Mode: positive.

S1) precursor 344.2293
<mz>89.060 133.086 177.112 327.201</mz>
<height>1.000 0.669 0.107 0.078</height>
C14H30O8, seen as [M+NH4]+; assigned to heptaethylene glycol, OCCOCCOCCOCCOCCOCCOCCO. Likely class: Organooxygen compounds. RT 14.8 min.
Assigned peaks: 89.060 = C4H9O2+ | 133.086 = C6H13O3+
Structure candidates for C14H30O8 [M+NH4]+, most likely first: heptaethylene glycol, OCCOCCOCCOCCOCCOCCOCCO 96% | none of these 4%

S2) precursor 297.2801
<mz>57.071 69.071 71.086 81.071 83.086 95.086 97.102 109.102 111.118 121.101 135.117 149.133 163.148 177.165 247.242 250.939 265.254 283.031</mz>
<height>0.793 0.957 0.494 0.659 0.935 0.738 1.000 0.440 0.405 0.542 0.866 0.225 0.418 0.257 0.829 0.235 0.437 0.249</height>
The ion is C19H37O2+. RT 14.9 min.
Assigned peaks: 57.071 = C4H9+ | 69.071 = C5H9+ | 71.086 = C5H11+ | 81.071 = C6H9+ | 83.086 = C6H11+ | 95.086 = C7H11+ | 97.102 = C7H13+ | 109.102 = C8H13+ | 111.118 = C8H15+ | 121.101 = C9H13+ | 135.117 = C10H15+ | 149.133 = C11H17+ | 163.148 = C12H19+ | 265.254 = C18H33O+ (CH4O lost)

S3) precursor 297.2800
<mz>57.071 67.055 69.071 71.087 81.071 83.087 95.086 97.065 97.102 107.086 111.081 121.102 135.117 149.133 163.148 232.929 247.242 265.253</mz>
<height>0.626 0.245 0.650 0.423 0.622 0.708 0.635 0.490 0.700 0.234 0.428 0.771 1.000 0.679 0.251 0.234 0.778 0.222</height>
The ion is C19H37O2+. Likely class: Fatty Acyls. RT 14.8 min.
Assigned peaks: 57.071 = C4H9+ | 67.055 = C5H7+ | 69.071 = C5H9+ | 71.087 = C5H11+ | 81.071 = C6H9+ | 83.087 = C6H11+ | 95.086 = C7H11+ | 97.065 = C6H9O+ | 97.102 = C7H13+ | 107.086 = C8H11+ | 111.081 = C7H11O+ | 121.102 = C9H13+ | 135.117 = C10H15+ | 149.133 = C11H17+

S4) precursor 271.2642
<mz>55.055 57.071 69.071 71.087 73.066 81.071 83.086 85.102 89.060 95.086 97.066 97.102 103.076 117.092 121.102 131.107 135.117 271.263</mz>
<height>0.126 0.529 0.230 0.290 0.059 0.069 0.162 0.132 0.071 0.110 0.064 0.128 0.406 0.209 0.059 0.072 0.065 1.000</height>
Ion C17H35O2+, likely [M+H]+ of C17H34O2; structure open. RT 14.7 min.
Assigned peaks: 55.055 = C4H7+ | 57.071 = C4H9+ | 69.071 = C5H9+ | 71.087 = C5H11+ | 73.066 = C4H9O+ | 81.071 = C6H9+ | 83.086 = C6H11+ | 85.102 = C6H13+ | 95.086 = C7H11+ | 97.066 = C6H9O+ | 97.102 = C7H13+ | 103.076 = C5H11O2+ | 117.092 = C6H13O2+ | 121.102 = C9H13+ | 131.107 = C7H15O2+ | 135.117 = C10H15+ | 271.263 = precursor
Structure candidates for C17H34O2 [M+H]+, most likely first: Methyl hexadecanoate, CCCCCCCCCCCCCCCC(=O)OC 38% | none of these 62%

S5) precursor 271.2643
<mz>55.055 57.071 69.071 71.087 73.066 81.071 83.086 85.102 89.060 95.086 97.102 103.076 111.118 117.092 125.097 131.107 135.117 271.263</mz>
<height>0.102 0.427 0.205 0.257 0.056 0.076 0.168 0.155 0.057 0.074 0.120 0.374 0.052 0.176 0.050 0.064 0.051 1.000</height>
Ion C17H35O2+, likely [M+H]+ of C17H34O2; structure open. Likely class: Fatty Acyls. RT 14.9 min.
Assigned peaks: 55.055 = C4H7+ | 57.071 = C4H9+ | 69.071 = C5H9+ | 71.087 = C5H11+ | 73.066 = C4H9O+ | 81.071 = C6H9+ | 83.086 = C6H11+ | 85.102 = C6H13+ | 95.086 = C7H11+ | 97.102 = C7H13+ | 103.076 = C5H11O2+ | 111.118 = C8H15+ | 117.092 = C6H13O2+ | 125.097 = C8H13O+ | 131.107 = C7H15O2+ | 135.117 = C10H15+ | 271.263 = precursor
Structure candidates for C17H34O2 [M+H]+, most likely first: Methyl hexadecanoate, CCCCCCCCCCCCCCCC(=O)OC 38% | none of these 62%

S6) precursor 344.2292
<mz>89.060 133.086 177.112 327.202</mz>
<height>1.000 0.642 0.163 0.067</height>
C14H30O8, seen as [M+NH4]+; assigned to heptaethylene glycol, OCCOCCOCCOCCOCCOCCOCCO. Likely class: Organooxygen compounds. RT 14.8 min.
Assigned peaks: 89.060 = C4H9O2+ | 133.086 = C6H13O3+ | 177.112 = C8H17O4+
Structure candidates for C14H30O8 [M+NH4]+, most likely first: heptaethylene glycol, OCCOCCOCCOCCOCCOCCOCCO 96% | none of these 4%

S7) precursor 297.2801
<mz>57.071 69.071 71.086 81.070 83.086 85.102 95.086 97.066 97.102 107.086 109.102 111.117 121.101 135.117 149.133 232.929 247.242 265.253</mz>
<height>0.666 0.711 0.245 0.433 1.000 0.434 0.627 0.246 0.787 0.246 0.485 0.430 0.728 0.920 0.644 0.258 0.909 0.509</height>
The ion is C19H37O2+. Likely class: Fatty Acyls. RT 14.7 min.
Assigned peaks: 57.071 = C4H9+ | 69.071 = C5H9+ | 71.086 = C5H11+ | 81.070 = C6H9+ | 83.086 = C6H11+ | 85.102 = C6H13+ | 95.086 = C7H11+ | 97.066 = C6H9O+ | 97.102 = C7H13+ | 107.086 = C8H11+ | 109.102 = C8H13+ | 111.117 = C8H15+ | 121.101 = C9H13+ | 135.117 = C10H15+ | 149.133 = C11H17+

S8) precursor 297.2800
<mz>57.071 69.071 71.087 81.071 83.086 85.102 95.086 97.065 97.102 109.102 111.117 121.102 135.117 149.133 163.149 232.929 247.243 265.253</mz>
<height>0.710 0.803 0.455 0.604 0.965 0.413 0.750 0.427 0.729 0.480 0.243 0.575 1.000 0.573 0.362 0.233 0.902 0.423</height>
The ion is C19H37O2+. Likely class: Fatty Acyls. RT 15.0 min.
Assigned peaks: 57.071 = C4H9+ | 69.071 = C5H9+ | 71.087 = C5H11+ | 81.071 = C6H9+ | 83.086 = C6H11+ | 85.102 = C6H13+ | 95.086 = C7H11+ | 97.065 = C6H9O+ | 97.102 = C7H13+ | 109.102 = C8H13+ | 111.117 = C8H15+ | 121.102 = C9H13+ | 135.117 = C10H15+ | 149.133 = C11H17+ | 163.149 = C12H19+ | 247.243 = C18H31+ (CH6O2 lost)

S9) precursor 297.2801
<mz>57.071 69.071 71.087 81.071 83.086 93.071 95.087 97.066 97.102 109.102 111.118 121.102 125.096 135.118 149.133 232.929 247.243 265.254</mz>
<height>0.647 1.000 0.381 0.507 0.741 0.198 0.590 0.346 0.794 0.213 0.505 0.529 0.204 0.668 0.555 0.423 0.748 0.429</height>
The ion is C19H37O2+. Likely class: Fatty Acyls. RT 14.9 min.
Assigned peaks: 57.071 = C4H9+ | 69.071 = C5H9+ | 71.087 = C5H11+ | 81.071 = C6H9+ | 83.086 = C6H11+ | 93.071 = C7H9+ | 95.087 = C7H11+ | 97.066 = C6H9O+ | 97.102 = C7H13+ | 109.102 = C8H13+ | 111.118 = C8H15+ | 121.102 = C9H13+ | 125.096 = C8H13O+ | 135.118 = C10H15+ | 149.133 = C11H17+ | 247.243 = C18H31+ (CH6O2 lost) | 265.254 = C18H33O+ (CH4O lost)

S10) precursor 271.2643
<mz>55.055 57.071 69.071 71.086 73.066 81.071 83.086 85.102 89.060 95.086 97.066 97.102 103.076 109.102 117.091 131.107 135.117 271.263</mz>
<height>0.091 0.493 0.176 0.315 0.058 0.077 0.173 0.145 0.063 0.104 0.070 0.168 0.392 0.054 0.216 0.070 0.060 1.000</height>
Ion C17H35O2+, likely [M+H]+ of C17H34O2; structure open. Likely class: Fatty Acyls. RT 15.0 min.
Assigned peaks: 55.055 = C4H7+ | 57.071 = C4H9+ | 69.071 = C5H9+ | 71.086 = C5H11+ | 73.066 = C4H9O+ | 81.071 = C6H9+ | 83.086 = C6H11+ | 85.102 = C6H13+ | 95.086 = C7H11+ | 97.066 = C6H9O+ | 97.102 = C7H13+ | 103.076 = C5H11O2+ | 109.102 = C8H13+ | 117.091 = C6H13O2+ | 131.107 = C7H15O2+ | 135.117 = C10H15+ | 271.263 = precursor
Structure candidates for C17H34O2 [M+H]+, most likely first: Methyl hexadecanoate, CCCCCCCCCCCCCCCC(=O)OC 38% | none of these 62%

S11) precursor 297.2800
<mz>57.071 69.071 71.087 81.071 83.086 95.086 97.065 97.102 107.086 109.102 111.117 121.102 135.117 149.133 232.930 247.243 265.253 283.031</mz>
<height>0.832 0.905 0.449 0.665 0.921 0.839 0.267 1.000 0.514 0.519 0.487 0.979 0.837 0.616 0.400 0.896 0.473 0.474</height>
The ion is C19H37O2+. Likely class: Fatty Acyls. RT 14.8 min.
Assigned peaks: 57.071 = C4H9+ | 69.071 = C5H9+ | 71.087 = C5H11+ | 81.071 = C6H9+ | 83.086 = C6H11+ | 95.086 = C7H11+ | 97.065 = C6H9O+ | 97.102 = C7H13+ | 107.086 = C8H11+ | 109.102 = C8H13+ | 111.117 = C8H15+ | 121.102 = C9H13+ | 135.117 = C10H15+ | 149.133 = C11H17+ | 247.243 = C18H31+ (CH6O2 lost) | 265.253 = C18H33O+ (CH4O lost)

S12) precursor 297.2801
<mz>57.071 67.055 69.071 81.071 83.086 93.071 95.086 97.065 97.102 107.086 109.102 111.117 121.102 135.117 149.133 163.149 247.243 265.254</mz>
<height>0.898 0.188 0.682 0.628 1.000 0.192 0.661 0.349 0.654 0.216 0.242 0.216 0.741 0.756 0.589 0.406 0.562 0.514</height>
The ion is C19H37O2+. Likely class: Fatty Acyls. RT 14.8 min.
Assigned peaks: 57.071 = C4H9+ | 67.055 = C5H7+ | 69.071 = C5H9+ | 81.071 = C6H9+ | 83.086 = C6H11+ | 93.071 = C7H9+ | 95.086 = C7H11+ | 97.065 = C6H9O+ | 97.102 = C7H13+ | 107.086 = C8H11+ | 109.102 = C8H13+ | 111.117 = C8H15+ | 121.102 = C9H13+ | 135.117 = C10H15+ | 149.133 = C11H17+ | 163.149 = C12H19+ | 247.243 = C18H31+ (CH6O2 lost) | 265.254 = C18H33O+ (CH4O lost)

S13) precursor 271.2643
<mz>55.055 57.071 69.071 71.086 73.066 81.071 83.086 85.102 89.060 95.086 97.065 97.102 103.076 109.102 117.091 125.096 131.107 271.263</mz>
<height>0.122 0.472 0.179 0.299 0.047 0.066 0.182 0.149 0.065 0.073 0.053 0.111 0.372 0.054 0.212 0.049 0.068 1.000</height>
Ion C17H35O2+, likely [M+H]+ of C17H34O2; structure open. Likely class: Fatty Acyls. RT 14.9 min.
Assigned peaks: 55.055 = C4H7+ | 57.071 = C4H9+ | 69.071 = C5H9+ | 71.086 = C5H11+ | 73.066 = C4H9O+ | 81.071 = C6H9+ | 83.086 = C6H11+ | 85.102 = C6H13+ | 95.086 = C7H11+ | 97.065 = C6H9O+ | 97.102 = C7H13+ | 103.076 = C5H11O2+ | 109.102 = C8H13+ | 117.091 = C6H13O2+ | 125.096 = C8H13O+ | 131.107 = C7H15O2+ | 271.263 = precursor
Structure candidates for C17H34O2 [M+H]+, most likely first: Methyl hexadecanoate, CCCCCCCCCCCCCCCC(=O)OC 38% | none of these 62%

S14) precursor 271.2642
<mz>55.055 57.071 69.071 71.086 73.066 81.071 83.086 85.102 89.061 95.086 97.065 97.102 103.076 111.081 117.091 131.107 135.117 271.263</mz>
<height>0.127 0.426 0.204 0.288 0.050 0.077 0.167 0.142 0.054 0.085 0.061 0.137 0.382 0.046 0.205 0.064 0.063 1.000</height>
Ion C17H35O2+, likely [M+H]+ of C17H34O2; structure open. Likely class: Fatty Acyls. RT 14.8 min.
Assigned peaks: 55.055 = C4H7+ | 57.071 = C4H9+ | 69.071 = C5H9+ | 71.086 = C5H11+ | 73.066 = C4H9O+ | 81.071 = C6H9+ | 83.086 = C6H11+ | 85.102 = C6H13+ | 95.086 = C7H11+ | 97.065 = C6H9O+ | 97.102 = C7H13+ | 103.076 = C5H11O2+ | 111.081 = C7H11O+ | 117.091 = C6H13O2+ | 131.107 = C7H15O2+ | 135.117 = C10H15+ | 271.263 = precursor
Structure candidates for C17H34O2 [M+H]+, most likely first: Methyl hexadecanoate, CCCCCCCCCCCCCCCC(=O)OC 38% | none of these 62%

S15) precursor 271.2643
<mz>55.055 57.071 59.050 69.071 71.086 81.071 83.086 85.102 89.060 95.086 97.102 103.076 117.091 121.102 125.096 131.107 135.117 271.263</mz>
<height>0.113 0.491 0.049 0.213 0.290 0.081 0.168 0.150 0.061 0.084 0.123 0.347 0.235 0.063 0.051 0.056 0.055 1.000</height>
Ion C17H35O2+, likely [M+H]+ of C17H34O2; structure open. RT 14.8 min.
Assigned peaks: 55.055 = C4H7+ | 57.071 = C4H9+ | 59.050 = C3H7O+ | 69.071 = C5H9+ | 71.086 = C5H11+ | 81.071 = C6H9+ | 83.086 = C6H11+ | 85.102 = C6H13+ | 95.086 = C7H11+ | 97.102 = C7H13+ | 103.076 = C5H11O2+ | 117.091 = C6H13O2+ | 121.102 = C9H13+ | 125.096 = C8H13O+ | 131.107 = C7H15O2+ | 135.117 = C10H15+ | 271.263 = precursor
Structure candidates for C17H34O2 [M+H]+, most likely first: Methyl hexadecanoate, CCCCCCCCCCCCCCCC(=O)OC 38% | none of these 62%

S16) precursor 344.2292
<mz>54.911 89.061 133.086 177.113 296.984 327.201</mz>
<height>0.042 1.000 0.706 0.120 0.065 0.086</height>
C14H30O8, seen as [M+NH4]+; assigned to heptaethylene glycol, OCCOCCOCCOCCOCCOCCOCCO. Likely class: Organooxygen compounds. RT 14.9 min.
Assigned peaks: 89.061 = C4H9O2+ | 133.086 = C6H13O3+ | 177.113 = C8H17O4+
Structure candidates for C14H30O8 [M+NH4]+, most likely first: heptaethylene glycol, OCCOCCOCCOCCOCCOCCOCCO 95% | none of these 5%

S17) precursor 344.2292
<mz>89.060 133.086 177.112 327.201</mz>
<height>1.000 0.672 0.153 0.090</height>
C14H30O8, seen as [M+NH4]+; assigned to heptaethylene glycol, OCCOCCOCCOCCOCCOCCOCCO. Likely class: Organooxygen compounds. RT 14.7 min.
Assigned peaks: 89.060 = C4H9O2+ | 133.086 = C6H13O3+ | 177.112 = C8H17O4+
Structure candidates for C14H30O8 [M+NH4]+, most likely first: heptaethylene glycol, OCCOCCOCCOCCOCCOCCOCCO 96% | none of these 4%

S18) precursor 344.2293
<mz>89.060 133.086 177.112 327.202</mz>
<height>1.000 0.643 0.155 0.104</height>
C14H30O8, seen as [M+NH4]+; assigned to heptaethylene glycol, OCCOCCOCCOCCOCCOCCOCCO. Likely class: Organooxygen compounds. RT 14.8 min.
Assigned peaks: 89.060 = C4H9O2+ | 133.086 = C6H13O3+ | 177.112 = C8H17O4+
Structure candidates for C14H30O8 [M+NH4]+, most likely first: heptaethylene glycol, OCCOCCOCCOCCOCCOCCOCCO 96% | none of these 4%

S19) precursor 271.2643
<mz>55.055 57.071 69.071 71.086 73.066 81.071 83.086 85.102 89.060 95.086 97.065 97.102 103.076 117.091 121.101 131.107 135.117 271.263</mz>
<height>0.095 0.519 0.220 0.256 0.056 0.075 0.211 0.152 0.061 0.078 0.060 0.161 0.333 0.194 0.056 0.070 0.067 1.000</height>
Ion C17H35O2+, likely [M+H]+ of C17H34O2; structure open. RT 15.0 min.
Assigned peaks: 55.055 = C4H7+ | 57.071 = C4H9+ | 69.071 = C5H9+ | 71.086 = C5H11+ | 73.066 = C4H9O+ | 81.071 = C6H9+ | 83.086 = C6H11+ | 85.102 = C6H13+ | 95.086 = C7H11+ | 97.065 = C6H9O+ | 97.102 = C7H13+ | 103.076 = C5H11O2+ | 117.091 = C6H13O2+ | 121.101 = C9H13+ | 131.107 = C7H15O2+ | 135.117 = C10H15+ | 271.263 = precursor
Structure candidates for C17H34O2 [M+H]+, most likely first: Methyl hexadecanoate, CCCCCCCCCCCCCCCC(=O)OC 38% | none of these 62%

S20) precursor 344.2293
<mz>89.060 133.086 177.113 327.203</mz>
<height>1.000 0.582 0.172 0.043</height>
C14H30O8, seen as [M+NH4]+; assigned to heptaethylene glycol, OCCOCCOCCOCCOCCOCCOCCO. Likely class: Organooxygen compounds. RT 14.9 min.
Assigned peaks: 89.060 = C4H9O2+ | 133.086 = C6H13O3+ | 177.113 = C8H17O4+ | 327.203 = C14H31O8+ (NH3 lost)
Structure candidates for C14H30O8 [M+NH4]+, most likely first: heptaethylene glycol, OCCOCCOCCOCCOCCOCCOCCO 95% | none of these 5%

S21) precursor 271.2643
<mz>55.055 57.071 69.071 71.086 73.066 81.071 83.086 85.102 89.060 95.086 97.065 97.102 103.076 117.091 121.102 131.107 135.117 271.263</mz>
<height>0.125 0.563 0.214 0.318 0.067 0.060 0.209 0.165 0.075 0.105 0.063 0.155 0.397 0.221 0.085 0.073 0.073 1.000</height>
Ion C17H35O2+, likely [M+H]+ of C17H34O2; structure open. Likely class: Fatty Acyls. RT 14.9 min.
Assigned peaks: 55.055 = C4H7+ | 57.071 = C4H9+ | 69.071 = C5H9+ | 71.086 = C5H11+ | 73.066 = C4H9O+ | 81.071 = C6H9+ | 83.086 = C6H11+ | 85.102 = C6H13+ | 95.086 = C7H11+ | 97.065 = C6H9O+ | 97.102 = C7H13+ | 103.076 = C5H11O2+ | 117.091 = C6H13O2+ | 121.102 = C9H13+ | 131.107 = C7H15O2+ | 135.117 = C10H15+ | 271.263 = precursor
Structure candidates for C17H34O2 [M+H]+, most likely first: Methyl hexadecanoate, CCCCCCCCCCCCCCCC(=O)OC 38% | none of these 62%

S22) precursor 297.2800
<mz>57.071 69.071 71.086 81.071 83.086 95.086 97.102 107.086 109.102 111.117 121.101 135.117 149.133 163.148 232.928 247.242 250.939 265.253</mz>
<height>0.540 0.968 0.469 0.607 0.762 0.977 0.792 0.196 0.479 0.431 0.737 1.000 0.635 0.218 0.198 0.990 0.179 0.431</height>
The ion is C19H37O2+. Likely class: Fatty Acyls. RT 15.0 min.
Assigned peaks: 57.071 = C4H9+ | 69.071 = C5H9+ | 71.086 = C5H11+ | 81.071 = C6H9+ | 83.086 = C6H11+ | 95.086 = C7H11+ | 97.102 = C7H13+ | 107.086 = C8H11+ | 109.102 = C8H13+ | 111.117 = C8H15+ | 121.101 = C9H13+ | 135.117 = C10H15+ | 149.133 = C11H17+ | 163.148 = C12H19+

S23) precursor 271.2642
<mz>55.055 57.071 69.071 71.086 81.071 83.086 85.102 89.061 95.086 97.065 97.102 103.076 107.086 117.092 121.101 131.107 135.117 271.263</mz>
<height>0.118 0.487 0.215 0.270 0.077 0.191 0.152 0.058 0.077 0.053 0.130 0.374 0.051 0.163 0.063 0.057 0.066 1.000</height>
Ion C17H35O2+, likely [M+H]+ of C17H34O2; structure open. RT 14.8 min.
Assigned peaks: 55.055 = C4H7+ | 57.071 = C4H9+ | 69.071 = C5H9+ | 71.086 = C5H11+ | 81.071 = C6H9+ | 83.086 = C6H11+ | 85.102 = C6H13+ | 95.086 = C7H11+ | 97.065 = C6H9O+ | 97.102 = C7H13+ | 103.076 = C5H11O2+ | 107.086 = C8H11+ | 117.092 = C6H13O2+ | 121.101 = C9H13+ | 131.107 = C7H15O2+ | 135.117 = C10H15+ | 271.263 = precursor
Structure candidates for C17H34O2 [M+H]+, most likely first: Methyl hexadecanoate, CCCCCCCCCCCCCCCC(=O)OC 38% | none of these 62%

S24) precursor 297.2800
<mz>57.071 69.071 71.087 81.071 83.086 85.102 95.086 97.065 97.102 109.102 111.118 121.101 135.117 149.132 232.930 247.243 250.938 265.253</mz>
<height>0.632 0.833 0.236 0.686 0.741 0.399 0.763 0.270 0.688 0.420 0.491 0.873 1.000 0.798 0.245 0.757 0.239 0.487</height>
The ion is C19H37O2+. Likely class: Fatty Acyls. RT 14.7 min.
Assigned peaks: 57.071 = C4H9+ | 69.071 = C5H9+ | 71.087 = C5H11+ | 81.071 = C6H9+ | 83.086 = C6H11+ | 85.102 = C6H13+ | 95.086 = C7H11+ | 97.065 = C6H9O+ | 97.102 = C7H13+ | 109.102 = C8H13+ | 111.118 = C8H15+ | 121.101 = C9H13+ | 135.117 = C10H15+ | 247.243 = C18H31+ (CH6O2 lost)

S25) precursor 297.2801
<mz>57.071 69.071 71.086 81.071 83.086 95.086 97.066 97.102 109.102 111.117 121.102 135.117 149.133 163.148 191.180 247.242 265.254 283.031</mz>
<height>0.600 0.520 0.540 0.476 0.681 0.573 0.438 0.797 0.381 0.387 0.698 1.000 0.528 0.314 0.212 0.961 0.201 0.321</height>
The ion is C19H37O2+. Likely class: Fatty Acyls. RT 14.8 min.
Assigned peaks: 57.071 = C4H9+ | 69.071 = C5H9+ | 71.086 = C5H11+ | 81.071 = C6H9+ | 83.086 = C6H11+ | 95.086 = C7H11+ | 97.066 = C6H9O+ | 97.102 = C7H13+ | 109.102 = C8H13+ | 111.117 = C8H15+ | 121.102 = C9H13+ | 135.117 = C10H15+ | 149.133 = C11H17+ | 265.254 = C18H33O+ (CH4O lost)

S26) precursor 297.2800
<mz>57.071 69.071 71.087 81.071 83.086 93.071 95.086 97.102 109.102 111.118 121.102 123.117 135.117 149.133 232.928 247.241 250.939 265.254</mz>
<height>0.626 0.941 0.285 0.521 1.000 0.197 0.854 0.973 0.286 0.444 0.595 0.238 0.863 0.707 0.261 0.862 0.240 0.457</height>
The ion is C19H37O2+. Likely class: Fatty Acyls. RT 15.0 min.
Assigned peaks: 57.071 = C4H9+ | 69.071 = C5H9+ | 71.087 = C5H11+ | 81.071 = C6H9+ | 83.086 = C6H11+ | 93.071 = C7H9+ | 95.086 = C7H11+ | 97.102 = C7H13+ | 109.102 = C8H13+ | 111.118 = C8H15+ | 121.102 = C9H13+ | 123.117 = C9H15+ | 135.117 = C10H15+ | 149.133 = C11H17+ | 265.254 = C18H33O+ (CH4O lost)

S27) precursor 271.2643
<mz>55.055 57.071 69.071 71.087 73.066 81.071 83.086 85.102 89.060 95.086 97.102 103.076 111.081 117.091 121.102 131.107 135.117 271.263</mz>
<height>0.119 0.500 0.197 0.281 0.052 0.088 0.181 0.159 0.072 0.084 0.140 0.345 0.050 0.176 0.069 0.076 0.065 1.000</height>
Ion C17H35O2+, likely [M+H]+ of C17H34O2; structure open. Likely class: Fatty Acyls. RT 15.0 min.
Assigned peaks: 55.055 = C4H7+ | 57.071 = C4H9+ | 69.071 = C5H9+ | 71.087 = C5H11+ | 73.066 = C4H9O+ | 81.071 = C6H9+ | 83.086 = C6H11+ | 85.102 = C6H13+ | 95.086 = C7H11+ | 97.102 = C7H13+ | 103.076 = C5H11O2+ | 111.081 = C7H11O+ | 117.091 = C6H13O2+ | 121.102 = C9H13+ | 131.107 = C7H15O2+ | 135.117 = C10H15+ | 271.263 = precursor
Structure candidates for C17H34O2 [M+H]+, most likely first: Methyl hexadecanoate, CCCCCCCCCCCCCCCC(=O)OC 38% | none of these 62%

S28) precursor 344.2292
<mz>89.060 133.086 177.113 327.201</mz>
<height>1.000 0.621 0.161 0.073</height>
C14H30O8, seen as [M+NH4]+; assigned to heptaethylene glycol, OCCOCCOCCOCCOCCOCCOCCO. Likely class: Organooxygen compounds. RT 14.8 min.
Assigned peaks: 89.060 = C4H9O2+ | 133.086 = C6H13O3+ | 177.113 = C8H17O4+
Structure candidates for C14H30O8 [M+NH4]+, most likely first: heptaethylene glycol, OCCOCCOCCOCCOCCOCCOCCO 96% | none of these 4%

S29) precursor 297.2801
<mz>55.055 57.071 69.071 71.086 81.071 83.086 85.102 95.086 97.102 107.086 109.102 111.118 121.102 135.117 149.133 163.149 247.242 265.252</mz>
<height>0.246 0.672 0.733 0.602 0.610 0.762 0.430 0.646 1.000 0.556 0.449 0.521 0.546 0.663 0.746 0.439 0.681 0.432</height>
The ion is C19H37O2+. Likely class: Fatty Acyls. RT 14.9 min.
Assigned peaks: 55.055 = C4H7+ | 57.071 = C4H9+ | 69.071 = C5H9+ | 71.086 = C5H11+ | 81.071 = C6H9+ | 83.086 = C6H11+ | 85.102 = C6H13+ | 95.086 = C7H11+ | 97.102 = C7H13+ | 107.086 = C8H11+ | 109.102 = C8H13+ | 111.118 = C8H15+ | 121.102 = C9H13+ | 135.117 = C10H15+ | 149.133 = C11H17+ | 163.149 = C12H19+

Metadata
Organism: Streptomyces coelicolor
Instrument: Diones UltiMate 3000
Study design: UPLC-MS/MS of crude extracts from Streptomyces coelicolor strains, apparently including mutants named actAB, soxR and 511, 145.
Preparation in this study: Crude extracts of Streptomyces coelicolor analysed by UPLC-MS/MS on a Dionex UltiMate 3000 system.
Data set: Streptomyces data August 2019
Keywords: Streptomyces
